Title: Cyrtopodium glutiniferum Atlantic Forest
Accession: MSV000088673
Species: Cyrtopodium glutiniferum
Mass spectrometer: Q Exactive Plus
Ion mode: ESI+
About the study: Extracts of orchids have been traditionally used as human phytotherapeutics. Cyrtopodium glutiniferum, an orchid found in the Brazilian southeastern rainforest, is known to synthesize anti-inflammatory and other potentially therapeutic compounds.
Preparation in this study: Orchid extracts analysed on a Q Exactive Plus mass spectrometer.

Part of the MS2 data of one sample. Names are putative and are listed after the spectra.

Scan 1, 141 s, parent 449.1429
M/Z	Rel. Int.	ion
69.9179	3
85.0292	6	C4H5O2+
107.0502	4	C7H7O+
109.0290	4
123.0442	6	C7H7O2+
137.0596	4
167.0709	98	C9H11O3+
217.0458	3
305.2538	3
449.1439	100	C17H30KO11+ (precursor)
Scan 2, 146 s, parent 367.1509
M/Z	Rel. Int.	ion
85.0292	8	C4H5O2+
127.0396	5	C6H7O3+
144.0813	100	C10H10N+
145.0848	12
146.0606	8	C9H8NO+
188.0711	7	C11H10NO2+
217.0979	47	C12H13N2O2+
218.1013	7
349.1411	6	C17H21N2O6+
367.1512	28	C17H23N2O7+ (precursor)
Scan 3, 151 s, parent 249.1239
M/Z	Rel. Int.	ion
72.0453	18	C3H6NO+
105.0705	14
118.0505	28	C4H8NO3+
118.0653	12	C8H8N+
132.0814	77	C9H10N+
144.0812	13	C10H10N+
146.0605	65	C9H8NO+
188.0711	100	C11H10NO2+
189.0769	17
249.1242	46	C13H17N2O3+ (precursor)

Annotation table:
1 (449.1429): Ion C17H30KO11+, likely [M+K]+ of C17H30O11; structure open. Another ion of the same compound would help confirm this. Estimated probability 0.91.
2 (367.1509): Ion C17H23N2O7+, likely [M+H]+ of C17H22N2O7; structure open. Estimated probability 0.99.
3 (249.1239): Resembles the [M+H]+ spectrum of a known compound (CC(O)CNC(Cc1c[nH]c2ccccc12)C(=O)O, m/z 263.1390); the precursor differs by -CH2. Formula C13H16N2O3, [M+H]+. Suggests one CH2 fewer (demethylated form or lower homolog). The scaffold is a hypothesis.
